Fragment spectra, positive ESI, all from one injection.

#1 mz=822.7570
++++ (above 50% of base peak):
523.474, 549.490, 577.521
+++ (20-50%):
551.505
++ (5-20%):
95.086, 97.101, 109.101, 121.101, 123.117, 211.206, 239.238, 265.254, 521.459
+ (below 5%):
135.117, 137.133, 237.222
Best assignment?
triacylglycerol; TG 48:1; C51H96O6; [M+NH4]+. Only the total of carbons and double bonds is known. It comes off at 1675 s.
Fragment ions: 95.086 C7H11+ | 97.101 C7H13+ | 109.101 C8H13+ | 121.101 C9H13+ | 123.117 C9H15+ | 135.117 C10H15+ | 137.133 C10H17+ | 211.206 C14H27O+ | 237.222 C16H29O+ | 239.238 C16H31O+ | 265.254 C18H33O+ | 521.459 C33H61O4+ | 523.474 C33H63O4+ | 549.490 C35H65O4+ | 551.505 C35H67O4+ | 577.521 C37H69O4+

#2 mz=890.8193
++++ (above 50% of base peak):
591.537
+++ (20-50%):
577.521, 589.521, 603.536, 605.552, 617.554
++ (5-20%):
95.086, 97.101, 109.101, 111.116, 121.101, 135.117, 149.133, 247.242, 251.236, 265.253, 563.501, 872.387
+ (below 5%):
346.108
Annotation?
Level 3: TG 53:2 | C56H104O6 | [M+NH4]+. It comes off at 1718 s.
Fragment ions: 95.086 C7H11+ | 97.101 C7H13+ | 109.101 C8H13+ | 111.116 C8H15+ | 121.101 C9H13+ | 135.117 C10H15+ | 149.133 C11H17+ | 247.242 C18H31+ | 265.253 C18H33O+ | 577.521 C37H69O4+ | 589.521 C38H69O4+ | 591.537 C38H71O4+ | 603.536 C39H71O4+ | 605.552 C39H73O4+ | 617.554 C40H73O4+

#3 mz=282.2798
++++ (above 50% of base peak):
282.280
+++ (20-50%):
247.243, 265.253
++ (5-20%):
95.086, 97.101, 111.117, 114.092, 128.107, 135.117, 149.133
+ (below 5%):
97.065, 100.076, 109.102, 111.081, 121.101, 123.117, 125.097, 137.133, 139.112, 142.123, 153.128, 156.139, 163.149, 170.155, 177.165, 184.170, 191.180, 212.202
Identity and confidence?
Lipid FA 18:1 amide (C18H35NO, [M+H]+), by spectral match. Compound class: fatty acid amide. It comes off at 1706 s.
Fragment ions: 95.086 C7H11+ (loss of C11H25NO) | 97.065 C6H9O+ (loss of C12H27N) | 97.101 C7H13+ (loss of C11H23NO) | 100.076 C5H10NO+ (loss of C13H26) | 109.102 C8H13+ (loss of C10H23NO) | 111.081 C7H11O+ (loss of C11H25N) | 111.117 C8H15+ (loss of C10H21NO) | 114.092 C6H12NO+ (loss of C12H24) | 121.101 C9H13+ (loss of C9H23NO) | 123.117 C9H15+ (loss of C9H21NO) | 125.097 C8H13O+ (loss of C10H23N) | 128.107 C7H14NO+ (loss of C11H22) | 135.117 C10H15+ (loss of C8H21NO) | 137.133 C10H17+ (loss of C8H19NO) | 139.112 C9H15O+ (loss of C9H21N) | 142.123 C8H16NO+ (loss of C10H20) | 149.133 C11H17+ (loss of C7H19NO) | 153.128 C10H17O+ (loss of C8H19N) | 156.139 C9H18NO+ (loss of C9H18) | 170.155 C10H20NO+ (loss of C8H16) | 184.170 C11H22NO+ (loss of C7H14) | 212.202 C13H26NO+ (loss of C5H10) | 247.243 C18H31+ (loss of H2O + NH3) | 265.253 C18H33O+ (loss of NH3) | 282.280 precursor

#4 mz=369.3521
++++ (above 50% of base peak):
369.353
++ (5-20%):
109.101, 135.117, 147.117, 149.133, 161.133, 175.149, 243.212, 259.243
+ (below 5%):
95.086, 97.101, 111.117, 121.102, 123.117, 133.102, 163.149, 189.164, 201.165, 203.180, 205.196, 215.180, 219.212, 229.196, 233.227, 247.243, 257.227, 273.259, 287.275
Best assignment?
Composition C27H45+; not identified further. Class: Steroids and steroid derivatives. It comes off at 1684 s.
Fragment ions: 95.086 C7H11+ | 97.101 C7H13+ | 109.101 C8H13+ | 111.117 C8H15+ | 121.102 C9H13+ | 123.117 C9H15+ | 133.102 C10H13+ | 135.117 C10H15+ | 147.117 C11H15+ | 149.133 C11H17+ | 161.133 C12H17+ | 163.149 C12H19+ | 175.149 C13H19+ (loss of C14H26) | 189.164 C14H21+ (loss of C13H24) | 201.165 C15H21+ (loss of C12H24) | 203.180 C15H23+ (loss of C12H22) | 205.196 C15H25+ (loss of C12H20) | 215.180 C16H23+ (loss of C11H22) | 219.212 C16H27+ (loss of C11H18) | 229.196 C17H25+ (loss of C10H20) | 233.227 C17H29+ (loss of C10H16) | 243.212 C18H27+ (loss of C9H18) | 247.243 C18H31+ (loss of C9H14) | 257.227 C19H29+ (loss of C8H16) | 259.243 C19H31+ (loss of C8H14) | 273.259 C20H33+ (loss of C7H12) | 287.275 C21H35+ (loss of C6H10) | 369.353 precursor

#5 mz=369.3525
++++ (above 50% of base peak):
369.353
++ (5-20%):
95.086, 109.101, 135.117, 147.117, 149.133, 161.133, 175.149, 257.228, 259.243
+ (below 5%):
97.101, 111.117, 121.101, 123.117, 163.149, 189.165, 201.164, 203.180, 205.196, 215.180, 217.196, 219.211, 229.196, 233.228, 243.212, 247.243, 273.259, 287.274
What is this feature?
Composition C27H45+; not identified further. Class: Steroids and steroid derivatives. It comes off at 1726 s.
Fragment ions: 95.086 C7H11+ | 97.101 C7H13+ | 109.101 C8H13+ | 111.117 C8H15+ | 121.101 C9H13+ | 123.117 C9H15+ | 135.117 C10H15+ | 147.117 C11H15+ | 149.133 C11H17+ | 161.133 C12H17+ | 163.149 C12H19+ | 175.149 C13H19+ (loss of C14H26) | 189.165 C14H21+ (loss of C13H24) | 201.164 C15H21+ (loss of C12H24) | 203.180 C15H23+ (loss of C12H22) | 205.196 C15H25+ (loss of C12H20) | 215.180 C16H23+ (loss of C11H22) | 217.196 C16H25+ (loss of C11H20) | 219.211 C16H27+ (loss of C11H18) | 229.196 C17H25+ (loss of C10H20) | 233.228 C17H29+ (loss of C10H16) | 243.212 C18H27+ (loss of C9H18) | 247.243 C18H31+ (loss of C9H14) | 257.228 C19H29+ (loss of C8H16) | 259.243 C19H31+ (loss of C8H14) | 273.259 C20H33+ (loss of C7H12) | 287.274 C21H35+ (loss of C6H10) | 369.353 precursor

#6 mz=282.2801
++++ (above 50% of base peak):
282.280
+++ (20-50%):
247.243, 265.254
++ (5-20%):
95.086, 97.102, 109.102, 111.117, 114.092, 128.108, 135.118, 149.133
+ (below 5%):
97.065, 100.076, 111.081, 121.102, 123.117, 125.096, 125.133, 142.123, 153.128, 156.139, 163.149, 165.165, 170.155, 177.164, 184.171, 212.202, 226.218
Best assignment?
C18H35NO, seen as [M+H]+: FA 18:1 amide. Double-bond position and branching are not determined. (fatty acid amide). It comes off at 1694 s.
Fragment ions: 95.086 C7H11+ (loss of C11H25NO) | 97.065 C6H9O+ (loss of C12H27N) | 97.102 C7H13+ (loss of C11H23NO) | 100.076 C5H10NO+ (loss of C13H26) | 109.102 C8H13+ (loss of C10H23NO) | 111.081 C7H11O+ (loss of C11H25N) | 111.117 C8H15+ (loss of C10H21NO) | 114.092 C6H12NO+ (loss of C12H24) | 121.102 C9H13+ (loss of C9H23NO) | 123.117 C9H15+ (loss of C9H21NO) | 125.096 C8H13O+ (loss of C10H23N) | 125.133 C9H17+ (loss of C9H19NO) | 128.108 C7H14NO+ (loss of C11H22) | 135.118 C10H15+ (loss of C8H21NO) | 142.123 C8H16NO+ (loss of C10H20) | 149.133 C11H17+ (loss of C7H19NO) | 153.128 C10H17O+ (loss of C8H19N) | 156.139 C9H18NO+ (loss of C9H18) | 165.165 C12H21+ (loss of C6H15NO) | 170.155 C10H20NO+ (loss of C8H16) | 184.171 C11H22NO+ (loss of C7H14) | 212.202 C13H26NO+ (loss of C5H10) | 247.243 C18H31+ (loss of H2O + NH3) | 265.254 C18H33O+ (loss of NH3) | 282.280 precursor

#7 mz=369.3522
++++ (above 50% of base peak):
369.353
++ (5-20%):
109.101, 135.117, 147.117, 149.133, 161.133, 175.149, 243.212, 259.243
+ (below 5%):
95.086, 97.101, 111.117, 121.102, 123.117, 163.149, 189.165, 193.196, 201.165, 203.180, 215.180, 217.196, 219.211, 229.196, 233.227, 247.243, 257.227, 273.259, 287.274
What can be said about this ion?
Composition C27H45+; not identified further. Class: Steroids and steroid derivatives. It comes off at 1704 s.
Fragment ions: 95.086 C7H11+ | 97.101 C7H13+ | 109.101 C8H13+ | 111.117 C8H15+ | 121.102 C9H13+ | 123.117 C9H15+ | 135.117 C10H15+ | 147.117 C11H15+ | 149.133 C11H17+ | 161.133 C12H17+ | 163.149 C12H19+ | 175.149 C13H19+ (loss of C14H26) | 189.165 C14H21+ (loss of C13H24) | 193.196 C14H25+ (loss of C13H20) | 201.165 C15H21+ (loss of C12H24) | 203.180 C15H23+ (loss of C12H22) | 215.180 C16H23+ (loss of C11H22) | 217.196 C16H25+ (loss of C11H20) | 219.211 C16H27+ (loss of C11H18) | 229.196 C17H25+ (loss of C10H20) | 233.227 C17H29+ (loss of C10H16) | 243.212 C18H27+ (loss of C9H18) | 247.243 C18H31+ (loss of C9H14) | 257.227 C19H29+ (loss of C8H16) | 259.243 C19H31+ (loss of C8H14) | 273.259 C20H33+ (loss of C7H12) | 287.274 C21H35+ (loss of C6H10) | 369.353 precursor

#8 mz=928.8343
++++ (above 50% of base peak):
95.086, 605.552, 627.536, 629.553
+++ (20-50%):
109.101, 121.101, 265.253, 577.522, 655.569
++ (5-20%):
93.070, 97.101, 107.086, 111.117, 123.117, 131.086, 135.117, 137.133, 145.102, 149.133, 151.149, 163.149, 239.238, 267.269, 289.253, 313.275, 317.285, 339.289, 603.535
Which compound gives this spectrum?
triacylglycerol; TG 56:4; C59H106O6; [M+NH4]+. It comes off at 1713 s.
Fragment ions: 93.070 C7H9+ | 95.086 C7H11+ | 97.101 C7H13+ | 107.086 C8H11+ | 109.101 C8H13+ | 111.117 C8H15+ | 121.101 C9H13+ | 123.117 C9H15+ | 131.086 C10H11+ | 135.117 C10H15+ | 137.133 C10H17+ | 145.102 C11H13+ | 149.133 C11H17+ | 151.149 C11H19+ | 163.149 C12H19+ | 239.238 C16H31O+ | 265.253 C18H33O+ | 267.269 C18H35O+ | 289.253 C20H33O+ | 313.275 C19H37O3+ | 317.285 C22H37O+ | 339.289 C21H39O3+ | 577.522 C37H69O4+ | 603.535 C39H71O4+ | 605.552 C39H73O4+ | 627.536 C41H71O4+ | 629.553 C41H73O4+ | 655.569 C43H75O4+

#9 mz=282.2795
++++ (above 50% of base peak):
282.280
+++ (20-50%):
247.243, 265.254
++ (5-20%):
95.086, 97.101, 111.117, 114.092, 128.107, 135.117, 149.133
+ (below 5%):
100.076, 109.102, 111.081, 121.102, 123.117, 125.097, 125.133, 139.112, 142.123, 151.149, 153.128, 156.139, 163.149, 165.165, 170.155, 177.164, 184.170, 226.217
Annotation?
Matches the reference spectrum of FA 18:1 amide: C18H35NO, ion [M+H]+. Compound class: fatty acid amide. It comes off at 1673 s.
Fragment ions: 95.086 C7H11+ (loss of C11H25NO) | 97.101 C7H13+ (loss of C11H23NO) | 100.076 C5H10NO+ (loss of C13H26) | 109.102 C8H13+ (loss of C10H23NO) | 111.081 C7H11O+ (loss of C11H25N) | 111.117 C8H15+ (loss of C10H21NO) | 114.092 C6H12NO+ (loss of C12H24) | 121.102 C9H13+ (loss of C9H23NO) | 123.117 C9H15+ (loss of C9H21NO) | 125.097 C8H13O+ (loss of C10H23N) | 125.133 C9H17+ (loss of C9H19NO) | 128.107 C7H14NO+ (loss of C11H22) | 135.117 C10H15+ (loss of C8H21NO) | 139.112 C9H15O+ (loss of C9H21N) | 142.123 C8H16NO+ (loss of C10H20) | 149.133 C11H17+ (loss of C7H19NO) | 151.149 C11H19+ (loss of C7H17NO) | 153.128 C10H17O+ (loss of C8H19N) | 156.139 C9H18NO+ (loss of C9H18) | 165.165 C12H21+ (loss of C6H15NO) | 170.155 C10H20NO+ (loss of C8H16) | 184.170 C11H22NO+ (loss of C7H14) | 226.217 C14H28NO+ (loss of C4H8) | 247.243 C18H31+ (loss of H2O + NH3) | 265.254 C18H33O+ (loss of NH3) | 282.280 precursor

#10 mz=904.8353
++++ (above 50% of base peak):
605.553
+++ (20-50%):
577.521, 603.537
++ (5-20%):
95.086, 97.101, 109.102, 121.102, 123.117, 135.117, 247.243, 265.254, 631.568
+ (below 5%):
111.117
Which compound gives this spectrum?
Lipid: TG 54:2 (C57H106O6, [M+NH4]+). It comes off at 1732 s.
Fragment ions: 95.086 C7H11+ | 97.101 C7H13+ | 109.102 C8H13+ | 111.117 C8H15+ | 121.102 C9H13+ | 123.117 C9H15+ | 135.117 C10H15+ | 247.243 C18H31+ | 265.254 C18H33O+ | 577.521 C37H69O4+ | 603.537 C39H71O4+ | 605.553 C39H73O4+ | 631.568 C41H75O4+

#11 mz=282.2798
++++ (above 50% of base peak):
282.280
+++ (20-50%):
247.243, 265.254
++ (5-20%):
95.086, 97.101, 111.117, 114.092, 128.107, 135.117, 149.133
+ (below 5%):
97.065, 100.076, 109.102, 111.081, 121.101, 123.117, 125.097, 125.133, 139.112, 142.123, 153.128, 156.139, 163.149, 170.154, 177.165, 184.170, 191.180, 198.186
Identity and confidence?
[M+H]+ of FA 18:1 amide, C18H35NO; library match, given at the level the spectrum supports. Double-bond position and branching are not determined. Class: fatty acid amide. It comes off at 1715 s.
Fragment ions: 95.086 C7H11+ (loss of C11H25NO) | 97.065 C6H9O+ (loss of C12H27N) | 97.101 C7H13+ (loss of C11H23NO) | 100.076 C5H10NO+ (loss of C13H26) | 109.102 C8H13+ (loss of C10H23NO) | 111.081 C7H11O+ (loss of C11H25N) | 111.117 C8H15+ (loss of C10H21NO) | 114.092 C6H12NO+ (loss of C12H24) | 121.101 C9H13+ (loss of C9H23NO) | 123.117 C9H15+ (loss of C9H21NO) | 125.097 C8H13O+ (loss of C10H23N) | 125.133 C9H17+ (loss of C9H19NO) | 128.107 C7H14NO+ (loss of C11H22) | 135.117 C10H15+ (loss of C8H21NO) | 139.112 C9H15O+ (loss of C9H21N) | 142.123 C8H16NO+ (loss of C10H20) | 149.133 C11H17+ (loss of C7H19NO) | 153.128 C10H17O+ (loss of C8H19N) | 156.139 C9H18NO+ (loss of C9H18) | 170.154 C10H20NO+ (loss of C8H16) | 184.170 C11H22NO+ (loss of C7H14) | 198.186 C12H24NO+ (loss of C6H12) | 247.243 C18H31+ (loss of H2O + NH3) | 265.254 C18H33O+ (loss of NH3) | 282.280 precursor

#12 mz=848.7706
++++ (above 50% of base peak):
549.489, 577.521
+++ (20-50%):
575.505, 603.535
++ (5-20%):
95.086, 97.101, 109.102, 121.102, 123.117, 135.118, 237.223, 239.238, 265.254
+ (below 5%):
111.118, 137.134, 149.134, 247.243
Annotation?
triacylglycerol; TG 50:2; C53H98O6; [M+NH4]+. It comes off at 1674 s.
Fragment ions: 95.086 C7H11+ | 97.101 C7H13+ | 109.102 C8H13+ | 111.118 C8H15+ | 121.102 C9H13+ | 123.117 C9H15+ | 135.118 C10H15+ | 149.134 C11H17+ | 239.238 C16H31O+ | 247.243 C18H31+ | 265.254 C18H33O+ | 549.489 C35H65O4+ | 575.505 C37H67O4+ | 577.521 C37H69O4+ | 603.535 C39H71O4+

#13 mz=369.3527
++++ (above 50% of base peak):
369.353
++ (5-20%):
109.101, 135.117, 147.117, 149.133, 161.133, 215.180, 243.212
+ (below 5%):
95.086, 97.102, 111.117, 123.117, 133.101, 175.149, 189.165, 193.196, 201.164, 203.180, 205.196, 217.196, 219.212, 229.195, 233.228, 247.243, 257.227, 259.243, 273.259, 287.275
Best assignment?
Composition C27H45+; not identified further. Class: Steroids and steroid derivatives. It comes off at 1695 s.
Fragment ions: 95.086 C7H11+ | 97.102 C7H13+ | 109.101 C8H13+ | 111.117 C8H15+ | 123.117 C9H15+ | 133.101 C10H13+ | 135.117 C10H15+ | 147.117 C11H15+ | 149.133 C11H17+ | 161.133 C12H17+ | 175.149 C13H19+ (loss of C14H26) | 189.165 C14H21+ (loss of C13H24) | 193.196 C14H25+ (loss of C13H20) | 201.164 C15H21+ (loss of C12H24) | 203.180 C15H23+ (loss of C12H22) | 205.196 C15H25+ (loss of C12H20) | 215.180 C16H23+ (loss of C11H22) | 217.196 C16H25+ (loss of C11H20) | 219.212 C16H27+ (loss of C11H18) | 229.195 C17H25+ (loss of C10H20) | 233.228 C17H29+ (loss of C10H16) | 243.212 C18H27+ (loss of C9H18) | 247.243 C18H31+ (loss of C9H14) | 257.227 C19H29+ (loss of C8H16) | 259.243 C19H31+ (loss of C8H14) | 273.259 C20H33+ (loss of C7H12) | 287.275 C21H35+ (loss of C6H10) | 369.353 precursor

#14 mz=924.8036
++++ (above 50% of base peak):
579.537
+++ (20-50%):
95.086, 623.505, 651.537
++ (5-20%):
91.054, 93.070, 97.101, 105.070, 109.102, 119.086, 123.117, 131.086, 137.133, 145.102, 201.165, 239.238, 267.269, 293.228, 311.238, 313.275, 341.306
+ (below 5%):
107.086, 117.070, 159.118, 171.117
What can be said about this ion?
Level 3: TG 56:6 | C59H102O6 | [M+NH4]+. Sum composition; the individual chains are not resolved. It comes off at 1686 s.
Fragment ions: 91.054 C7H7+ | 93.070 C7H9+ | 95.086 C7H11+ | 97.101 C7H13+ | 105.070 C8H9+ | 107.086 C8H11+ | 109.102 C8H13+ | 117.070 C9H9+ | 119.086 C9H11+ | 123.117 C9H15+ | 131.086 C10H11+ | 137.133 C10H17+ | 145.102 C11H13+ | 159.118 C12H15+ | 171.117 C13H15+ | 201.165 C15H21+ | 239.238 C16H31O+ | 267.269 C18H35O+ | 293.228 C22H29+ | 311.238 C22H31O+ | 313.275 C19H37O3+ | 341.306 C21H41O3+ | 579.537 C37H71O4+ | 623.505 C41H67O4+ | 651.537 C43H71O4+

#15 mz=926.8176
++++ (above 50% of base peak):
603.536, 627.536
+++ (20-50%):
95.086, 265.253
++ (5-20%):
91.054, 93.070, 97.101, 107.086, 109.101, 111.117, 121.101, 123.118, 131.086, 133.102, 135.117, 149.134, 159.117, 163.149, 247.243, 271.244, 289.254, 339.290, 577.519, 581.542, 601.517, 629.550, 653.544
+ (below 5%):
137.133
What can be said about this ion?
triacylglycerol; TG 56:5; C59H104O6; [M+NH4]+. It comes off at 1682 s.
Fragment ions: 91.054 C7H7+ | 93.070 C7H9+ | 95.086 C7H11+ | 97.101 C7H13+ | 107.086 C8H11+ | 109.101 C8H13+ | 111.117 C8H15+ | 121.101 C9H13+ | 123.118 C9H15+ | 131.086 C10H11+ | 133.102 C10H13+ | 135.117 C10H15+ | 137.133 C10H17+ | 149.134 C11H17+ | 159.117 C12H15+ | 163.149 C12H19+ | 247.243 C18H31+ | 265.253 C18H33O+ | 289.254 C20H33O+ | 339.290 C21H39O3+ | 577.519 C37H69O4+ | 603.536 C39H71O4+ | 627.536 C41H71O4+ | 629.550 C41H73O4+

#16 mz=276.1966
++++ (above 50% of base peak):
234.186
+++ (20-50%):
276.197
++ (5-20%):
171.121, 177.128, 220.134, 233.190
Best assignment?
Composition C17H26NO2+; not identified further. It comes off at 1724 s.
Fragment ions: 177.128 C12H17O+ (loss of C5H9NO) | 220.134 C13H18NO2+ (loss of C4H8) | 233.190 C16H25O+ (loss of HNCO) | 234.186 C15H24NO+ (loss of C2H2O) | 276.197 precursor

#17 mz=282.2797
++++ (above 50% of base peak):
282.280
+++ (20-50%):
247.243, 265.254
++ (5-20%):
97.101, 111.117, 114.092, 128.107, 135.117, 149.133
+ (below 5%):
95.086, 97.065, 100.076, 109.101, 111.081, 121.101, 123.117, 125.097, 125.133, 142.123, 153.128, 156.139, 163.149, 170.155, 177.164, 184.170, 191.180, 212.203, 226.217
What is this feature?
FA 18:1 amide, C18H35NO, [M+H]+ (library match). Belongs to fatty acid amide. It comes off at 1685 s.
Fragment ions: 95.086 C7H11+ (loss of C11H25NO) | 97.065 C6H9O+ (loss of C12H27N) | 97.101 C7H13+ (loss of C11H23NO) | 100.076 C5H10NO+ (loss of C13H26) | 109.101 C8H13+ (loss of C10H23NO) | 111.081 C7H11O+ (loss of C11H25N) | 111.117 C8H15+ (loss of C10H21NO) | 114.092 C6H12NO+ (loss of C12H24) | 121.101 C9H13+ (loss of C9H23NO) | 123.117 C9H15+ (loss of C9H21NO) | 125.097 C8H13O+ (loss of C10H23N) | 125.133 C9H17+ (loss of C9H19NO) | 128.107 C7H14NO+ (loss of C11H22) | 135.117 C10H15+ (loss of C8H21NO) | 142.123 C8H16NO+ (loss of C10H20) | 149.133 C11H17+ (loss of C7H19NO) | 153.128 C10H17O+ (loss of C8H19N) | 156.139 C9H18NO+ (loss of C9H18) | 170.155 C10H20NO+ (loss of C8H16) | 184.170 C11H22NO+ (loss of C7H14) | 226.217 C14H28NO+ (loss of C4H8) | 247.243 C18H31+ (loss of H2O + NH3) | 265.254 C18H33O+ (loss of NH3) | 282.280 precursor

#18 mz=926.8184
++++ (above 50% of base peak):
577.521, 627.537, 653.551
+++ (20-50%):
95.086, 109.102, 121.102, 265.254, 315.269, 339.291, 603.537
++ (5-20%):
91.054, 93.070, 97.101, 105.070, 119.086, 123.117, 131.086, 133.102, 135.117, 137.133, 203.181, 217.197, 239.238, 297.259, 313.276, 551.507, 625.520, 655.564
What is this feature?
Lipid: TG 56:5 (C59H104O6, [M+NH4]+). It comes off at 1691 s.
Fragment ions: 91.054 C7H7+ | 93.070 C7H9+ | 95.086 C7H11+ | 97.101 C7H13+ | 105.070 C8H9+ | 109.102 C8H13+ | 119.086 C9H11+ | 121.102 C9H13+ | 123.117 C9H15+ | 131.086 C10H11+ | 133.102 C10H13+ | 135.117 C10H15+ | 137.133 C10H17+ | 239.238 C16H31O+ | 265.254 C18H33O+ | 297.259 C22H33+ | 313.276 C22H35N+• | 315.269 C22H35O+ | 339.291 C21H39O3+ | 551.507 C38H65NO+• | 577.521 C37H69O4+ | 603.537 C39H71O4+ | 625.520 C41H69O4+ | 627.537 C41H71O4+ | 653.551 C43H73O4+

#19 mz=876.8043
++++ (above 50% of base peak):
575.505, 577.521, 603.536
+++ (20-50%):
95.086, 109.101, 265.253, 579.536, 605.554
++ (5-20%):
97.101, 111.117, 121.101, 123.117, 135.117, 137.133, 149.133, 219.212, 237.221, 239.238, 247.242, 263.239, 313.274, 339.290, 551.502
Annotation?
Lipid: TG 52:2 (C55H102O6, [M+NH4]+). Sum composition; the individual chains are not resolved. It comes off at 1710 s.
Fragment ions: 95.086 C7H11+ | 97.101 C7H13+ | 109.101 C8H13+ | 111.117 C8H15+ | 121.101 C9H13+ | 123.117 C9H15+ | 135.117 C10H15+ | 137.133 C10H17+ | 149.133 C11H17+ | 219.212 C16H27+ | 239.238 C16H31O+ | 247.242 C18H31+ | 265.253 C18H33O+ | 313.274 C19H37O3+ | 339.290 C21H39O3+ | 575.505 C37H67O4+ | 577.521 C37H69O4+ | 579.536 C37H71O4+ | 603.536 C39H71O4+ | 605.554 C39H73O4+

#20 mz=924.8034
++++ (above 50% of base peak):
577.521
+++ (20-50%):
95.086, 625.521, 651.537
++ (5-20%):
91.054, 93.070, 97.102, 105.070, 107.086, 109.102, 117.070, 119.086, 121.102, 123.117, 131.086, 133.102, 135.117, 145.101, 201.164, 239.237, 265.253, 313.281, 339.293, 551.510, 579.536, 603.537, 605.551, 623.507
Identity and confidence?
Level 3: TG 56:6 | C59H102O6 | [M+NH4]+. Sum composition; the individual chains are not resolved. It comes off at 1677 s.
Fragment ions: 91.054 C7H7+ | 93.070 C7H9+ | 95.086 C7H11+ | 97.102 C7H13+ | 105.070 C8H9+ | 107.086 C8H11+ | 109.102 C8H13+ | 117.070 C9H9+ | 119.086 C9H11+ | 121.102 C9H13+ | 123.117 C9H15+ | 131.086 C10H11+ | 133.102 C10H13+ | 135.117 C10H15+ | 145.101 C11H13+ | 201.164 C15H21+ | 239.237 C16H31O+ | 265.253 C18H33O+ | 339.293 C24H37N+• | 577.521 C37H69O4+ | 579.536 C37H71O4+ | 603.537 C39H71O4+ | 605.551 C39H73O4+ | 623.507 C41H67O4+ | 625.521 C41H69O4+ | 651.537 C43H71O4+

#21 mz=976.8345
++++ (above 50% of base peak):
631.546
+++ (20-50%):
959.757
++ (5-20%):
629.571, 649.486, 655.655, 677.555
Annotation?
Tentative composition C63H110NO6+. It comes off at 1681 s.
Fragment ions: 629.571 C38H77O6+ | 631.546 C44H71O2+ | 649.486 C42H65O5+

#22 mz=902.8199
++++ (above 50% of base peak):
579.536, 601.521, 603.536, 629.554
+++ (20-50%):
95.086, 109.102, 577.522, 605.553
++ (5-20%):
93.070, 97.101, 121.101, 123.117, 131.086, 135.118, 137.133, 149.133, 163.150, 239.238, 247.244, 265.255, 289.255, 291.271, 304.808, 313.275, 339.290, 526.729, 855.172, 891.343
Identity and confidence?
[M+NH4]+ of TG 54:3, C57H104O6 (rule-based lipid annotation). Sum composition; the individual chains are not resolved. It comes off at 1711 s.
Fragment ions: 93.070 C7H9+ | 95.086 C7H11+ | 97.101 C7H13+ | 109.102 C8H13+ | 121.101 C9H13+ | 123.117 C9H15+ | 131.086 C10H11+ | 135.118 C10H15+ | 137.133 C10H17+ | 149.133 C11H17+ | 239.238 C16H31O+ | 313.275 C19H37O3+ | 339.290 C21H39O3+ | 577.522 C37H69O4+ | 579.536 C37H71O4+ | 601.521 C39H69O4+ | 603.536 C39H71O4+ | 605.553 C39H73O4+ | 629.554 C41H73O4+

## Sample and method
Species: Homo sapiens
Mass spectrometer: LTQ Orbitrap Velos
Preparation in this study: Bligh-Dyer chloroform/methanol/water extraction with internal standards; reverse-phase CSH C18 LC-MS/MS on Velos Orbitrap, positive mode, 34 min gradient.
Strain: HEK293T-ACE2
Material: cells
Treatment: SARS-CoV-2 infection (USA-WA1/2020)
Project: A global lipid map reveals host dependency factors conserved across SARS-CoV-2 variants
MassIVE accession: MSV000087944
